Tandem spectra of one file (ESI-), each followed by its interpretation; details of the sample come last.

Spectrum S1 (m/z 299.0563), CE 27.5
59.0139 71 C2H3O2-
63.0241 95 C5H3-
65.0033 102 C4HO-
83.0141 99 C4H3O2-
92.1004 7
93.0347 8
107.0141 143
108.0218 23 C6H4O2-•
117.0348 8
119.0503 77
123.0090 7
133.0297 43 C8H5O2- loss of C8H6O4
136.0167 24 C7H4O3-•
143.0502 18 C10H7O- loss of C6H4O5
145.0295 8
147.0456 19
151.0039 164
159.0457 21 C10H7O2- loss of C6H4O4
161.0609 8
163.0401 22
164.0116 26
169.0143 16 C7H5O5- loss of C9H6O
174.9919 26
185.0607 18 C12H9O2- loss of C4H2O4
187.0396 36 C11H7O3- loss of C5H4O3
189.0562 63
213.0557 23 C13H9O3- loss of C3H2O3
215.0352 41 C12H7O4- loss of C4H4O2
217.0037 58
227.0720 9 C14H11O3- loss of C2O3
229.0507 24 C13H9O4- loss of C3H2O2
231.0665 20
255.0661 30 C15H11O4- loss of CO2
257.0461 107 C14H9O5- loss of C2H2O
271.0623 13 C15H11O5- loss of CO
299.0565 999 C16H11O6- precursor
Call: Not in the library, but it fragments like Pinocembrin chalcone (O=C(C=Cc1ccccc1)c1c(O)cc(O)cc1O) offset by +43.9898 = +CO2. Likely C16H12O6, observed as [M-H]-. Treat the relationship as a lead only.

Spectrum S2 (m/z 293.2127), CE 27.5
57.0346 61
59.0139 21
73.0347 12
113.0974 239 C7H13O- loss of C11H16O2
139.1124 17 C9H15O- loss of C9H14O2
191.0181 19
195.1399 52 C12H19O2- loss of C6H10O
220.1478 16
221.1552 71 C14H21O2- loss of C4H8O
249.2221 15 C17H29O- loss of CO2
293.2128 999 C18H29O3- precursor
Call: Tentative: FA 18:3;O (C18H30O3, [M-H]-).

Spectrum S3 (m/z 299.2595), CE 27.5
111.9342 24
116.9286 110
192.8189 22
208.8652 22
253.2541 829 C17H33O- loss of CH2O2
281.2498 27
299.2596 999 C18H35O3- precursor
Call: Ion formula C18H35O3-; adduct and structure open. (p = 1.00).

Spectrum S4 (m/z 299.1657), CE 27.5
59.0139 28
117.0348 191 C8H5O- loss of C11H18O2
119.0503 44 C8H7O- loss of C11H16O2
121.0296 41 C7H5O2- loss of C12H18O
145.0297 786 C9H5O2- loss of C10H18O
163.0402 20
174.9922 16
217.0034 24
299.1659 999 C19H23O3- precursor
Call: C19H23O3-; most likely C19H24O3 as [M-H]-. No structure assigned. (p = 0.94).
Candidates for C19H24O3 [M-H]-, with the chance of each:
- CC1(C)C2CCC1(C)C(OC(=O)C=Cc1ccc(O)cc1)C2 (0.41)
- CC12CCC(C(OC(=O)C=Cc3ccc(O)cc3)C1)C2(C)C (0.19)
- CC12CCC(C1)C(C)(C)C2OC(=O)C=Cc1ccc(O)cc1 (0.14)
- other (0.26)

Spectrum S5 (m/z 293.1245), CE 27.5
59.0139 692 C2H3O2-
71.0139 301 C3H3O2-
85.0295 78 C4H5O2-
85.0660 260 C5H9O-
89.0245 290 C3H5O3-
100.0041 19
101.0246 185 C4H5O3- loss of C8H16O5
113.0246 93 C5H5O3- loss of C7H16O5
113.0608 18
115.0762 23
119.0351 85 C4H7O4- loss of C8H14O4
131.0714 836 C6H11O3- loss of C6H10O5
133.0295 27
148.0636 17
293.1247 999 C12H21O8- precursor
Call: C12H21O8-; most likely C12H22O8 as [M-H]-. No structure assigned. (p = 0.99).

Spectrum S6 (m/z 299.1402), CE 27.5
59.0139 23
72.0093 22
74.0248 32
110.0976 34
131.0375 143 C8H5NO-•
132.0456 999 C8H6NO- loss of C9H13NO2
144.0457 415 C9H6NO- loss of C8H13NO2
154.0875 518 C8H12NO2- loss of C9H7NO
156.0352 21
158.0614 139 C10H8NO- loss of C7H11NO2
171.0684 24
172.0643 25
182.0617 24
183.0562 33
185.0720 520 C11H9N2O- loss of C6H10O2
194.0610 33
212.1083 245 C14H14NO- loss of C3H5NO2
224.1086 147 C15H14NO- loss of C2H5NO2
229.0622 116 C12H9N2O3- loss of C5H10
238.1226 24
255.1506 418 C16H19N2O- loss of CO2
299.1407 708 C17H19N2O3- precursor
Call: C17H19N2O3-; most likely C17H20N2O3 as [M-H]-. No structure assigned. (p = 0.99).
Candidates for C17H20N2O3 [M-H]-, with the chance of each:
- O=C(O)C1CC2(C(=O)Nc3ccccc32)C2(CCCCC2)N1 (0.19)
- CC(C)=CCC1NC(C(=O)O)CC12C(=O)Nc1ccccc12 (in silico) (0.04)
- other (0.77)

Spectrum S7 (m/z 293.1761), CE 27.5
59.0138 999 C2H3O2-
71.0139 40 C3H3O2-
149.0095 158
177.0923 30
192.1158 40
205.1235 47 C13H17O2- loss of C4H8O2
217.0722 208
220.1471 256 C14H20O2-•
221.1549 462 C14H21O2- loss of C3H4O2
233.1036 410
236.1057 282 C13H16O4-•
293.1765 33 C17H25O4- precursor
Call: C17H25O4-; most likely C17H26O4 as [M-H]-. No structure assigned. (p = 0.96).
Candidates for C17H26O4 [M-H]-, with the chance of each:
- CC(C)(C)C1=CC(O)(CCC(=O)O)C=C(C(C)(C)C)C1=O (0.23)
- (3,5-ditert-butyl-4-hydroxyphenyl) 3-hydroxypropanoate, CC(C)(C)c1cc(OC(=O)CCO)cc(C(C)(C)C)c1O (0.04)
- CCOC(=O)C1=CC(O)(C(C)(C)C)C(=O)C(C(C)(C)C)=C1 (0.03)
- other (0.70)

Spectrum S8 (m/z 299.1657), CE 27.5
59.0139 28
117.0348 191 C8H5O- loss of C11H18O2
119.0503 44 C8H7O- loss of C11H16O2
121.0296 41 C7H5O2- loss of C12H18O
145.0297 786 C9H5O2- loss of C10H18O
163.0402 20
174.9922 16
217.0034 24
299.1659 999 C19H23O3- precursor
Call: C19H23O3-; most likely C19H24O3 as [M-H]-. No structure assigned. (p = 0.94).
Candidates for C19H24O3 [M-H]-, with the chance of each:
- CC1(C)C2CCC1(C)C(OC(=O)C=Cc1ccc(O)cc1)C2 (0.41)
- CC12CCC(C(OC(=O)C=Cc3ccc(O)cc3)C1)C2(C)C (0.19)
- CC12CCC(C1)C(C)(C)C2OC(=O)C=Cc1ccc(O)cc1 (0.14)
- other (0.26)

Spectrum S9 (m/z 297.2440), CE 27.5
59.0139 21 C2H3O2-
127.1130 36 C8H15O- loss of C10H18O2
171.1030 139 C9H15O3- loss of C9H18
251.2387 5
279.2028 6
279.2334 167 C18H31O2- loss of H2O
295.2286 6
297.2440 999 C18H33O3- precursor
Call: Ion formula C18H33O3-; adduct and structure open. (p = 1.00).

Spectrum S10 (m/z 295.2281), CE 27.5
59.0139 18 C2H3O2-
60.0688 7
72.9931 10 C2HO3-
83.0504 15 C5H7O-
119.0503 102 C8H7O- loss of C10H24O2
141.1286 127 C9H17O- loss of C9H14O2
149.0093 28
155.1443 58 C10H19O- loss of C8H12O2
163.0405 122
183.9034 7
249.2231 127 C17H29O- loss of CH2O2
295.2283 999 C18H31O3- precursor
Call: Ion formula C18H31O3-; adduct and structure open. (p = 1.00).

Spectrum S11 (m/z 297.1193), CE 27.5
59.0139 999 C2H3O2-
71.0138 97 C3H3O2-
73.0296 30 C3H5O2-
85.0295 42 C4H5O2-
89.0245 44 C3H5O3-
101.0247 100 C4H5O3- loss of C7H16O6
113.0244 46 C5H5O3- loss of C6H16O6
140.0356 77
161.0458 76 C6H9O5- loss of C5H12O4
237.0982 200 C9H17O7- loss of C2H4O2
297.1207 39 C11H21O9- precursor
Call: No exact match. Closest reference: 2-Hydroxypropyl beta-D-glucopyranoside, CC(O)COC1OC(CO)C(O)C(O)C1O ([M+HCOO]- 283.1035), shifted by +14.0157 (+CH2). That gives C10H20O7 ([M+HCOO]-). Probably one more CH2 (methylated form or homolog); the site is not known. The scaffold is a hypothesis.

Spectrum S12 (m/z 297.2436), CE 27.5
59.0138 11
116.9289 12
251.2384 448 C17H31O- loss of CH2O2
297.2439 999 C18H33O3- precursor
Call: Ion formula C18H33O3-; adduct and structure open. (p = 1.00).

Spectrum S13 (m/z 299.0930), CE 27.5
59.0140 143 C2H3O2-
95.0142 35 C5H3O2-
108.0219 91 C6H4O2-•
109.0300 15
111.0089 83 C5H3O3- loss of C12H12O2
122.0371 13
123.0089 131
123.0453 46 C7H7O2- loss of C10H8O3
124.0169 149 C6H4O3-•
133.0297 95 C8H5O2- loss of C9H10O3
139.0036 23
147.0453 29 C9H7O2- loss of C8H8O3
149.0612 32 C9H9O2- loss of C8H6O3
150.0324 34
161.0246 55 C9H5O3- loss of C8H10O2
174.9923 53
181.0656 14
196.0527 13
197.0619 31 C13H9O2- loss of C4H6O3
199.0406 11
201.0567 52 C12H9O3- loss of C5H6O2
217.0040 100
224.0480 33
225.0559 85 C14H9O3- loss of C3H6O2
227.0356 35 C13H7O4- loss of C4H8O
241.0500 39 C14H9O4- loss of C3H6O
253.0511 395 C15H9O4- loss of C2H6O
269.0463 84 C15H9O5- loss of C2H6
283.0623 33 C16H11O5- loss of CH4
284.0695 402 C16H12O5-•
299.0930 999 C17H15O5- precursor
Call: Ion formula C17H15O5-; adduct and structure open. (p = 1.00).

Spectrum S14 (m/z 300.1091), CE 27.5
123.0327 123 C6H5NO2-•
138.0562 999 C7H8NO2- loss of C6H10O5
180.0668 20
300.1092 48 C13H18NO7- precursor
Call: C13H18NO7-; most likely C13H19NO7 as [M-H]-. No structure assigned. (p = 0.99).
Candidates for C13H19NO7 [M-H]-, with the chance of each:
- CCC1=C(C)C(=O)N(C2OC(CO)C(O)C(O)C2O)C1=O (0.33)
- other (0.67)

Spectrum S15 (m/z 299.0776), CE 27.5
59.0139 21
93.0346 782 C6H5O-
109.0296 27
121.0294 35
137.0245 999 C7H5O3- loss of C6H10O5
151.0401 87 C8H7O3- loss of C5H8O5
153.0195 45 C7H5O4- loss of C6H10O4
179.0353 48 C9H7O4- loss of C4H8O4
Call: C13H15O8-; most likely C13H16O8 as [M-H]-. No structure assigned. Class: Organooxygen compounds. (p = 0.98).
Candidates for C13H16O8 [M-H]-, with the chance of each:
- Benzoic acid + 1O, O-Hex, O=C(O)c1ccc(OC2OC(CO)C(O)C(O)C2O)cc1 (0.15)
- other (0.85)

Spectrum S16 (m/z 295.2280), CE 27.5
57.0346 7
59.0139 29 C2H3O2-
113.0976 26 C7H13O- loss of C11H18O2
119.0502 51 C8H7O- loss of C10H24O2
163.0401 50
171.1033 6
177.1289 8
179.1438 8
195.1392 220 C12H19O2- loss of C6H12O
277.2173 255 C18H29O2- loss of H2O
295.2280 999 C18H31O3- precursor
Call: Ion formula C18H31O3-; adduct and structure open. (p = 1.00).

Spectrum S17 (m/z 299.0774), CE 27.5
59.0138 999 C2H3O2-
71.0138 313 C3H3O2-
85.0295 99 C4H5O2-
89.0245 376 C3H5O3-
93.0345 251 C6H5O-
95.0141 24
101.0242 162 C4H5O3- loss of C9H10O5
113.0247 166 C5H5O3- loss of C8H10O5
119.0352 102 C4H7O4- loss of C9H8O4
136.0165 97
137.0244 716 C7H5O3- loss of C6H10O5
151.0402 64 C8H7O3- loss of C5H8O5
179.0351 385 C9H7O4- loss of C4H8O4
209.0459 24
239.0563 102 C11H11O6- loss of C2H4O2
299.0778 574 C13H15O8- precursor
Call: Ion formula C13H15O8-; adduct and structure open. (p = 1.00).

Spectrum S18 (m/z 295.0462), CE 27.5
59.0140 106 C2H3O2-
87.0088 86 C3H3O3-
112.9885 67 C4HO4- loss of C9H10O4
119.0503 929 C8H7O- loss of C5H4O7
149.0093 48 C4H5O6- loss of C9H6O2
163.0403 999 C9H7O3- loss of C4H4O5
Call: C13H11O8-; most likely C13H12O8 as [M-H]-. No structure assigned. (p = 1.00).
Candidates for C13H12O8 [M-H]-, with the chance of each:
- Coutaric acid, O=C(C=Cc1ccc(O)cc1)OC(C(=O)O)C(O)C(=O)O (0.46)
- O=C(C=Cc1ccc(O)cc1)OC(=O)C(O)C(O)C(=O)O (0.05)
- other (0.49)

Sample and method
Organism listed for the study: Cercis glabra
Mass spectrometer: Q Exactive
Data set: Reference metabolome of Cercis glabra, several tissues, redundant spectra removed
